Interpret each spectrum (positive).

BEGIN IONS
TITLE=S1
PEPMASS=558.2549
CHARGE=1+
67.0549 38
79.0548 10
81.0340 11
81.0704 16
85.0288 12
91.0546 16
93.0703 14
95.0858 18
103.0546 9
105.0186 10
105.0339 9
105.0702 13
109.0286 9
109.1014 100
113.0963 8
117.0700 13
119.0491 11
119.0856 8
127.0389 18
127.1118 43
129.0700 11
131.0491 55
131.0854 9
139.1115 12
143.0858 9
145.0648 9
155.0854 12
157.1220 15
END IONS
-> Likely formula C26H36O12 ([M+NH4]+, ion C26H40NO12+). (p = 0.98). It comes off at 314 s.
Assigned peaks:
  67.0549: C5H7+
  79.0548: C6H7+
  81.0340: C5H5O+
  81.0704: C6H9+
  85.0288: C4H5O2+
  91.0546: C7H7+
  93.0703: C7H9+
  95.0858: C7H11+
  103.0546: C8H7+
  105.0186: C3H5O4+
  105.0339: C7H5O+
  105.0702: C8H9+
  109.0286: C6H5O2+
  109.1014: C8H13+
  113.0963: C7H13O+
  117.0700: C9H9+
  119.0491: C8H7O+
  119.0856: C9H11+
  127.0389: C6H7O3+
  127.1118: C8H15O+
  129.0700: C10H9+
  131.0491: C9H7O+
  131.0854: C10H11+
  139.1115: C9H15O+
  143.0858: C11H11+
  145.0648: C10H9O+
  155.0854: C12H11+
  157.1220: C9H17O2+

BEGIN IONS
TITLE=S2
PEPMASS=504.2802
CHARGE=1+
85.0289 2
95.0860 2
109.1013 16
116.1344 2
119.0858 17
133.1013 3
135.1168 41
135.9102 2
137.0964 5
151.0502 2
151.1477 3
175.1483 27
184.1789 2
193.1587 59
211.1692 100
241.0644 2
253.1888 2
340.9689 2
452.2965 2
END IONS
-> Likely formula C24H38O10 ([M+NH4]+, ion C24H42NO10+). (p = 0.98). It comes off at 308 s.
Assigned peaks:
  109.1013: C8H13+
  119.0858: C9H11+
  135.1168: C10H15+
  137.0964: C9H13O+
  175.1483: C13H19+
  193.1587: C13H21O+
  211.1692: C13H23O2+

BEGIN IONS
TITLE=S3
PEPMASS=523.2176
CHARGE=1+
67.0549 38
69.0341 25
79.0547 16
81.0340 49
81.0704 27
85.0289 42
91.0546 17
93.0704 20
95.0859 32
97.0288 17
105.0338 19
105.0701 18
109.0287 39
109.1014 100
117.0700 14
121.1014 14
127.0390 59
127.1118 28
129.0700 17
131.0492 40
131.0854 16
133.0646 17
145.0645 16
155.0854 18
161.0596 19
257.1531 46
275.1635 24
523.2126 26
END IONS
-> Composition C26H35O11+; not identified further. (p = 0.96). It comes off at 315 s.
Assigned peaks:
  67.0549: C5H7+
  69.0341: C4H5O+
  79.0547: C6H7+
  81.0340: C5H5O+
  81.0704: C6H9+
  85.0289: C4H5O2+
  91.0546: C7H7+
  93.0704: C7H9+
  95.0859: C7H11+
  97.0288: C5H5O2+
  105.0338: C7H5O+
  105.0701: C8H9+
  109.0287: C6H5O2+
  109.1014: C8H13+
  117.0700: C9H9+
  121.1014: C9H13+
  127.0390: C6H7O3+
  127.1118: C8H15O+
  129.0700: C10H9+
  131.0492: C9H7O+
  131.0854: C10H11+
  133.0646: C9H9O+
  145.0645: C10H9O+
  155.0854: C12H11+
  161.0596: C10H9O2+
  257.1531: C17H21O2+
  275.1635: C17H23O3+
  523.2126: C26H35O11+ (precursor)

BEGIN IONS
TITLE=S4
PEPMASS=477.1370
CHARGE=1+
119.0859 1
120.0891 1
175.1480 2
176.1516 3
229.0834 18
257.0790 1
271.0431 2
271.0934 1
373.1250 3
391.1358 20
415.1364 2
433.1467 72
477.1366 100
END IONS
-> Likely formula C21H26O11 ([M+Na]+, ion C21H26NaO11+). (p = 0.96). It comes off at 314 s.
Assigned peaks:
  229.0834: C12H14NaO3+
  373.1250: C18H22NaO7+
  391.1358: C18H24NaO8+ (C3H2O3 lost)
  433.1467: C20H26NaO9+ (CO2 lost)
  477.1366: C21H26NaO11+ (precursor)

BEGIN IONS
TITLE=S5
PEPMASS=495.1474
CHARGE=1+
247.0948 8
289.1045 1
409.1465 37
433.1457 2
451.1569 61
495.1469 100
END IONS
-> Likely formula C21H28O12 ([M+Na]+, ion C21H28NaO12+). (p = 0.97). It comes off at 307 s.
Assigned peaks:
  247.0948: C12H16NaO4+
  409.1465: C18H26NaO9+ (C3H2O3 lost)
  451.1569: C20H28NaO10+ (CO2 lost)
  495.1469: C21H28NaO12+ (precursor)

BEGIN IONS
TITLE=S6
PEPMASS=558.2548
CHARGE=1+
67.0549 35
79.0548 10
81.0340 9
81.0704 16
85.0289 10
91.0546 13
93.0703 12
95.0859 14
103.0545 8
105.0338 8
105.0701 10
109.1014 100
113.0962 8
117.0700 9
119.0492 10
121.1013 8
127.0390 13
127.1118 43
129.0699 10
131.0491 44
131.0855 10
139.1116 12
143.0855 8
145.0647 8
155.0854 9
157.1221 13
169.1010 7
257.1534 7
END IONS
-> Likely formula C26H36O12 ([M+NH4]+, ion C26H40NO12+). (p = 0.99). It comes off at 315 s.
Assigned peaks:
  67.0549: C5H7+
  79.0548: C6H7+
  81.0340: C5H5O+
  81.0704: C6H9+
  85.0289: C4H5O2+
  91.0546: C7H7+
  93.0703: C7H9+
  95.0859: C7H11+
  103.0545: C8H7+
  105.0338: C7H5O+
  105.0701: C8H9+
  109.1014: C8H13+
  113.0962: C7H13O+
  117.0700: C9H9+
  119.0492: C8H7O+
  121.1013: C9H13+
  127.0390: C6H7O3+
  127.1118: C8H15O+
  129.0699: C10H9+
  131.0491: C9H7O+
  131.0855: C10H11+
  139.1116: C9H15O+
  143.0855: C11H11+
  145.0647: C10H9O+
  155.0854: C12H11+
  157.1221: C9H17O2+
  169.1010: C13H13+
  257.1534: C17H21O2+

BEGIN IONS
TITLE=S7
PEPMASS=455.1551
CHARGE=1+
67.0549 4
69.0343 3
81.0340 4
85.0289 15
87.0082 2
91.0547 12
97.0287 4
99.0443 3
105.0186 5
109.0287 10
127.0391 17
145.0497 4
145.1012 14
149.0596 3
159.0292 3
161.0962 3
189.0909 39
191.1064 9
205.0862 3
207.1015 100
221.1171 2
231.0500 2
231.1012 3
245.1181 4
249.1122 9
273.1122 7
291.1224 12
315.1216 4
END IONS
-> Best ion formula, uncertain: C21H27O11+. (p = 0.51). It comes off at 308 s.
Assigned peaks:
  67.0549: C5H7+
  81.0340: C5H5O+
  85.0289: C4H5O2+
  91.0547: C7H7+
  97.0287: C5H5O2+
  105.0186: C3H5O4+
  109.0287: C6H5O2+
  127.0391: C6H7O3+
  145.1012: C11H13+
  189.0909: C12H13O2+
  191.1064: C12H15O2+
  207.1015: C12H15O3+
  245.1181: C15H17O3+
  249.1122: C14H17O4+
  273.1122: C16H17O4+
  291.1224: C16H19O5+

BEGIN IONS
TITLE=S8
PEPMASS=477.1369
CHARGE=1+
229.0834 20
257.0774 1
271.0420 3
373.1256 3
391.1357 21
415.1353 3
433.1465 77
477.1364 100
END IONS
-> Likely formula C21H26O11 ([M+Na]+, ion C21H26NaO11+). Class: Cinnamic acids and derivatives. (p = 0.97). It comes off at 315 s.
Assigned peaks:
  229.0834: C12H14NaO3+
  391.1357: C18H24NaO8+ (C3H2O3 lost)
  433.1465: C20H26NaO9+ (CO2 lost)
  477.1364: C21H26NaO11+ (precursor)

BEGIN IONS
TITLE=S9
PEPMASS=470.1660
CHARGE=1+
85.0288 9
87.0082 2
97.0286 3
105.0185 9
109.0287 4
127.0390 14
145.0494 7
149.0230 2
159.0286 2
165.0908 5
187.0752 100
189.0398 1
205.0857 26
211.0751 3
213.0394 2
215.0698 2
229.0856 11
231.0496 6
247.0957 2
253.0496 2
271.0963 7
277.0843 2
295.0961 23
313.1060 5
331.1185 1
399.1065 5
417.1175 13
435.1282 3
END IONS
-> Likely formula C21H24O11 ([M+NH4]+, ion C21H28NO11+). (p = 0.98). It comes off at 315 s.
Ranked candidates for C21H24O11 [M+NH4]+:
  7-Hydroxybutylidenephthalide 7-(6-malonylglucoside), CCCC=C1OC(=O)c2c(OC3OC(COC(=O)CC(=O)O)C(O)C(O)C3O)cccc21, p=21%
  not listed, p=79%
Assigned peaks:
  85.0288: C4H5O2+
  105.0185: C3H5O4+
  109.0287: C6H5O2+
  127.0390: C6H7O3+
  145.0494: C6H9O4+
  165.0908: C10H13O2+
  187.0752: C12H11O2+
  205.0857: C12H13O3+
  229.0856: C14H13O3+
  231.0496: C9H11O7+
  271.0963: C16H15O4+
  295.0961: C18H15O4+
  399.1065: C21H19O8+ (H9NO3 lost)
  417.1175: C21H21O9+ (2 H2O + NH3 lost)

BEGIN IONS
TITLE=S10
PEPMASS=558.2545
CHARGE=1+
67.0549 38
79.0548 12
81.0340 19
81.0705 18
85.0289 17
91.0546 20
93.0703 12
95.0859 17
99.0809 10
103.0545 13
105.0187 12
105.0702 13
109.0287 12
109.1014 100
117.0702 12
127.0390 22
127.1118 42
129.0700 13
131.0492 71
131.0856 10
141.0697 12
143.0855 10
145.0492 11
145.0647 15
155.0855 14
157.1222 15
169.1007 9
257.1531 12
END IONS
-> Likely formula C26H36O12 ([M+NH4]+, ion C26H40NO12+). (p = 0.98). It comes off at 311 s.
Assigned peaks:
  67.0549: C5H7+
  79.0548: C6H7+
  81.0340: C5H5O+
  81.0705: C6H9+
  85.0289: C4H5O2+
  91.0546: C7H7+
  93.0703: C7H9+
  95.0859: C7H11+
  99.0809: C6H11O+
  103.0545: C8H7+
  105.0187: C3H5O4+
  105.0702: C8H9+
  109.0287: C6H5O2+
  109.1014: C8H13+
  117.0702: C9H9+
  127.0390: C6H7O3+
  127.1118: C8H15O+
  129.0700: C10H9+
  131.0492: C9H7O+
  131.0856: C10H11+
  141.0697: C11H9+
  143.0855: C11H11+
  145.0492: C6H9O4+
  145.0647: C10H9O+
  155.0855: C12H11+
  157.1222: C9H17O2+
  169.1007: C13H13+
  257.1531: C17H21O2+

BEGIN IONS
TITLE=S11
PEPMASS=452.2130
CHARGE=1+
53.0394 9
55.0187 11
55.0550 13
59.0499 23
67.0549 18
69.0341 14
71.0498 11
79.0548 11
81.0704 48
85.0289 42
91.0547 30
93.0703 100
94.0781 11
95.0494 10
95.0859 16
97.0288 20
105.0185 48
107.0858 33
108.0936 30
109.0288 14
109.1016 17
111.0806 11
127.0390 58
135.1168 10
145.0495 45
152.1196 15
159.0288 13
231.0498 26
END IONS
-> Likely formula C19H30O11 ([M+NH4]+, ion C19H34NO11+). (p = 0.99). It comes off at 301 s.
Assigned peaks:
  53.0394: C4H5+
  55.0187: C3H3O+
  55.0550: C4H7+
  59.0499: C3H7O+
  67.0549: C5H7+
  69.0341: C4H5O+
  71.0498: C4H7O+
  79.0548: C6H7+
  81.0704: C6H9+
  85.0289: C4H5O2+
  91.0547: C7H7+
  93.0703: C7H9+
  95.0494: C6H7O+
  95.0859: C7H11+
  97.0288: C5H5O2+
  105.0185: C3H5O4+
  107.0858: C8H11+
  109.0288: C6H5O2+
  109.1016: C8H13+
  111.0806: C7H11O+
  127.0390: C6H7O3+
  135.1168: C10H15+
  145.0495: C6H9O4+
  159.0288: C6H7O5+
  231.0498: C9H11O7+

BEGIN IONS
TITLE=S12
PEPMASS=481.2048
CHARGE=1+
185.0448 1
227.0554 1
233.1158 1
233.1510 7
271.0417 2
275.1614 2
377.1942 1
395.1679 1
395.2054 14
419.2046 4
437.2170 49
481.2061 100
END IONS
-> Likely formula C22H34O10 ([M+Na]+, ion C22H34NaO10+). (p = 0.97). It comes off at 306 s.
Ranked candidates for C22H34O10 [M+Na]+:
  CC1=CC(=O)CC(C)(C)C1CCC(C)OC1OC(COC(=O)CC(=O)O)C(O)C(O)C1O, p=35%
  not listed, p=65%
Assigned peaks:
  233.1510: C13H22NaO2+
  395.2054: C19H32NaO7+ (C3H2O3 lost)
  419.2046: C21H32NaO7+ (CH2O3 lost)
  437.2170: C21H34NaO8+ (CO2 lost)
  481.2061: C22H34NaO10+ (precursor)

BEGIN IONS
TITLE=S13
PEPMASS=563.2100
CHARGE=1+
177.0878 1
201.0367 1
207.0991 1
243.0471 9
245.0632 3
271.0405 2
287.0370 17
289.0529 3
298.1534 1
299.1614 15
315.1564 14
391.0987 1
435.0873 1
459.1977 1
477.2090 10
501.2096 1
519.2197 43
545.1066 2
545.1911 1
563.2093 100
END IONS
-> Likely formula C26H36O12 ([M+Na]+, ion C26H36NaO12+). (p = 0.99). It comes off at 315 s.
Assigned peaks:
  243.0471: C8H12NaO7+
  245.0632: C8H14NaO7+
  287.0370: C9H12NaO9+
  289.0529: C9H14NaO9+
  299.1614: C17H24NaO3+
  315.1564: C17H24NaO4+
  477.2090: C23H34NaO9+ (C3H2O3 lost)
  519.2197: C25H36NaO10+ (CO2 lost)
  563.2093: C26H36NaO12+ (precursor)

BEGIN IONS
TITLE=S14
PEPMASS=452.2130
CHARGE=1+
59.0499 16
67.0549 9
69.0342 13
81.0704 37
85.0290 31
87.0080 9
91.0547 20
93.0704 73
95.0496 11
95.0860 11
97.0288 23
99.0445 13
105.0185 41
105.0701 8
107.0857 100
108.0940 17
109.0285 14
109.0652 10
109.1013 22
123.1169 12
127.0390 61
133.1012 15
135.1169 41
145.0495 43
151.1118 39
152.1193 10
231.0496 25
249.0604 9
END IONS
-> Likely formula C19H30O11 ([M+NH4]+, ion C19H34NO11+). (p = 0.97). It comes off at 303 s.
Assigned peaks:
  59.0499: C3H7O+
  67.0549: C5H7+
  69.0342: C4H5O+
  81.0704: C6H9+
  85.0290: C4H5O2+
  87.0080: C3H3O3+
  91.0547: C7H7+
  93.0704: C7H9+
  95.0496: C6H7O+
  95.0860: C7H11+
  97.0288: C5H5O2+
  99.0445: C5H7O2+
  105.0185: C3H5O4+
  105.0701: C8H9+
  107.0857: C8H11+
  109.0285: C6H5O2+
  109.0652: C7H9O+
  109.1013: C8H13+
  123.1169: C9H15+
  127.0390: C6H7O3+
  133.1012: C10H13+
  135.1169: C10H15+
  145.0495: C6H9O4+
  151.1118: C10H15O+
  231.0496: C9H11O7+
  249.0604: C9H13O8+

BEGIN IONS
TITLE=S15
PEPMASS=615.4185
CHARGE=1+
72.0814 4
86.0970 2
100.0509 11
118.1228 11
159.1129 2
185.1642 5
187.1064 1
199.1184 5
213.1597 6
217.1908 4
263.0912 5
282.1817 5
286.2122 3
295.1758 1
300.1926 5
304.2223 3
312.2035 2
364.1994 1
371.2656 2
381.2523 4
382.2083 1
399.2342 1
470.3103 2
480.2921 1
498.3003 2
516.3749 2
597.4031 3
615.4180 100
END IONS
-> Likely formula C28H54N8O7 ([M+H]+, ion C28H55N8O7+). Class: Polypeptides. (p = 0.96). It comes off at 313 s.
Assigned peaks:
  72.0814: C4H10N+
  86.0970: C5H12N+
  100.0509: C3H6N3O+
  118.1228: C6H16NO+
  159.1129: C7H15N2O2+
  185.1642: C10H21N2O+
  199.1184: C8H15N4O2+
  213.1597: C11H21N2O2+
  217.1908: C11H25N2O2+
  263.0912: C14H15O5+
  282.1817: C14H24N3O3+
  286.2122: C14H28N3O3+
  312.2035: C14H26N5O3+
  364.1994: C19H28N2O5+•
  371.2656: C18H35N4O4+
  381.2523: C21H35NO5+•
  382.2083: C17H28N5O5+
  399.2342: C17H31N6O5+
  615.4180: C28H55N8O7+ (precursor)

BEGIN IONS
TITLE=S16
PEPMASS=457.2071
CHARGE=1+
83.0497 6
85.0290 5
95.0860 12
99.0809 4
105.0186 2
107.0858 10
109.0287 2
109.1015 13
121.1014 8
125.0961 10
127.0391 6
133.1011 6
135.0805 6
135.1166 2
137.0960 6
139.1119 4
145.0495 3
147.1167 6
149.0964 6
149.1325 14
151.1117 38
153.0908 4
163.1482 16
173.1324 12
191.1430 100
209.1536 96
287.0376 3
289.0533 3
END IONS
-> Composition C22H33O10+; not identified further. (p = 0.95). It comes off at 304 s.
Assigned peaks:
  83.0497: C5H7O+
  85.0290: C4H5O2+
  95.0860: C7H11+
  107.0858: C8H11+
  109.1015: C8H13+
  121.1014: C9H13+
  125.0961: C8H13O+
  127.0391: C6H7O3+
  133.1011: C10H13+
  135.0805: C9H11O+
  137.0960: C9H13O+
  147.1167: C11H15+
  149.0964: C10H13O+
  149.1325: C11H17+
  151.1117: C10H15O+
  163.1482: C12H19+
  173.1324: C13H17+
  191.1430: C13H19O+
  209.1536: C13H21O2+

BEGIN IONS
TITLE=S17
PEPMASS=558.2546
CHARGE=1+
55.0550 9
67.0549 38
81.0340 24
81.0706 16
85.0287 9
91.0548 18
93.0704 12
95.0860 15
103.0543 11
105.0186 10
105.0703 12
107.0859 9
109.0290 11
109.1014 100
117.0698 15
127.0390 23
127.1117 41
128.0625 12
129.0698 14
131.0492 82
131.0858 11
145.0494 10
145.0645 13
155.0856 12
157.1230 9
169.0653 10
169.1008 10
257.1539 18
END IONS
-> Likely formula C26H36O12 ([M+NH4]+, ion C26H40NO12+). (p = 0.97). It comes off at 312 s.
Assigned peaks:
  55.0550: C4H7+
  67.0549: C5H7+
  81.0340: C5H5O+
  81.0706: C6H9+
  85.0287: C4H5O2+
  91.0548: C7H7+
  93.0704: C7H9+
  95.0860: C7H11+
  103.0543: C8H7+
  105.0186: C3H5O4+
  105.0703: C8H9+
  107.0859: C8H11+
  109.0290: C6H5O2+
  109.1014: C8H13+
  117.0698: C9H9+
  127.0390: C6H7O3+
  127.1117: C8H15O+
  128.0625: C10H8+•
  129.0698: C10H9+
  131.0492: C9H7O+
  131.0858: C10H11+
  145.0494: C6H9O4+
  145.0645: C10H9O+
  155.0856: C12H11+
  157.1230: C9H17O2+
  169.0653: C12H9O+
  169.1008: C13H13+
  257.1539: C17H21O2+

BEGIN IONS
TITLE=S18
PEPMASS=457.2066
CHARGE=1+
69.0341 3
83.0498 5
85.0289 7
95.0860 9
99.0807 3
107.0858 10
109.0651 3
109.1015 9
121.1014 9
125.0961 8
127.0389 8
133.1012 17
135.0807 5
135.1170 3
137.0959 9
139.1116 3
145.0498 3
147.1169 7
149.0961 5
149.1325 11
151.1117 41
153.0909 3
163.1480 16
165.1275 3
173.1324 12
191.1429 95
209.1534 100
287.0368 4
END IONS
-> Likely formula C22H32O10 ([M+H]+, ion C22H33O10+). (p = 0.91). It comes off at 303 s.
Ranked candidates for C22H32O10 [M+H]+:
  CC1=CC(=O)CC(C)(C)C1C=CC(C)OC1OC(COC(=O)CC(=O)O)C(O)C(O)C1O (in silico), p=14%
  not listed, p=86%
Assigned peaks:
  83.0498: C5H7O+
  85.0289: C4H5O2+
  95.0860: C7H11+
  107.0858: C8H11+
  109.1015: C8H13+
  121.1014: C9H13+
  125.0961: C8H13O+
  127.0389: C6H7O3+
  133.1012: C10H13+
  135.0807: C9H11O+
  137.0959: C9H13O+
  147.1169: C11H15+
  149.0961: C10H13O+
  149.1325: C11H17+
  151.1117: C10H15O+
  163.1480: C12H19+
  173.1324: C13H17+
  191.1429: C13H19O+
  209.1534: C13H21O2+

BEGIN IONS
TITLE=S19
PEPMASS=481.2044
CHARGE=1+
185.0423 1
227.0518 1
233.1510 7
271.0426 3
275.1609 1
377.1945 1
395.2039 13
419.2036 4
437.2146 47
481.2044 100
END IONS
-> Likely formula C22H34O10 ([M+Na]+, ion C22H34NaO10+). (p = 0.97). It comes off at 307 s.
Ranked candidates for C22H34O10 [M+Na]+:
  CC1=CC(=O)CC(C)(C)C1CCC(C)OC1OC(COC(=O)CC(=O)O)C(O)C(O)C1O, p=35%
  not listed, p=65%
Assigned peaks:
  233.1510: C13H22NaO2+
  271.0426: C9H12NaO8+
  395.2039: C19H32NaO7+ (C3H2O3 lost)
  419.2036: C21H32NaO7+ (CH2O3 lost)
  437.2146: C21H34NaO8+ (CO2 lost)
  481.2044: C22H34NaO10+ (precursor)

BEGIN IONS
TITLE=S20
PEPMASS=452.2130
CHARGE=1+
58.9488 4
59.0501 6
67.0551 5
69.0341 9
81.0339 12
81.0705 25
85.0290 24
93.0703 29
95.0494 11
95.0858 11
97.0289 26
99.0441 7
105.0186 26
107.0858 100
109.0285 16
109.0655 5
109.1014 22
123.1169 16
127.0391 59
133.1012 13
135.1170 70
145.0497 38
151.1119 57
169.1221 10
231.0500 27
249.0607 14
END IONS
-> Likely formula C19H30O11 ([M+NH4]+, ion C19H34NO11+). (p = 0.97). It comes off at 304 s.
Assigned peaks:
  59.0501: C3H7O+
  67.0551: C5H7+
  69.0341: C4H5O+
  81.0339: C5H5O+
  81.0705: C6H9+
  85.0290: C4H5O2+
  93.0703: C7H9+
  95.0494: C6H7O+
  95.0858: C7H11+
  97.0289: C5H5O2+
  99.0441: C5H7O2+
  105.0186: C3H5O4+
  107.0858: C8H11+
  109.0285: C6H5O2+
  109.0655: C7H9O+
  109.1014: C8H13+
  123.1169: C9H15+
  127.0391: C6H7O3+
  133.1012: C10H13+
  135.1170: C10H15+
  145.0497: C6H9O4+
  151.1119: C10H15O+
  169.1221: C10H17O2+
  231.0500: C9H11O7+
  249.0607: C9H13O8+

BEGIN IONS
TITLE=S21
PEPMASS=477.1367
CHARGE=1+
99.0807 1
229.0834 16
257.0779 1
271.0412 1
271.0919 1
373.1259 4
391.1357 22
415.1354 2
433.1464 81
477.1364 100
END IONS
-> Likely formula C21H26O11 ([M+Na]+, ion C21H26NaO11+). Class: Cinnamic acids and derivatives. (p = 0.98). It comes off at 316 s.
Assigned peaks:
  229.0834: C12H14NaO3+
  373.1259: C18H22NaO7+
  391.1357: C18H24NaO8+ (C3H2O3 lost)
  433.1464: C20H26NaO9+ (CO2 lost)
  477.1364: C21H26NaO11+ (precursor)

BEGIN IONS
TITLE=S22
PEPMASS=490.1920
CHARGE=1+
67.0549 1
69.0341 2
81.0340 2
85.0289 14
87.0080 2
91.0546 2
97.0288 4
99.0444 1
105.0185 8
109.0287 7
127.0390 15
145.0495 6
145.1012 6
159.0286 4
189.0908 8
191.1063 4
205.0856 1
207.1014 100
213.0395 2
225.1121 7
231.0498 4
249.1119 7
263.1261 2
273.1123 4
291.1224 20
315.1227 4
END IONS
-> Likely formula C21H28O12 ([M+NH4]+, ion C21H32NO12+). (p = 0.98). It comes off at 308 s.
Assigned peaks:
  85.0289: C4H5O2+
  97.0288: C5H5O2+
  105.0185: C3H5O4+
  109.0287: C6H5O2+
  127.0390: C6H7O3+
  145.0495: C6H9O4+
  145.1012: C11H13+
  189.0908: C12H13O2+
  207.1014: C12H15O3+
  225.1121: C12H17O4+
  231.0498: C9H11O7+
  249.1119: C14H17O4+
  291.1224: C16H19O5+

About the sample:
Species: Levisticum officinale
MS platform: Orbitrap Fusion
Run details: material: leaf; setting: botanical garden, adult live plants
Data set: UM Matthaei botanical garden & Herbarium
Tags: Plant peptides
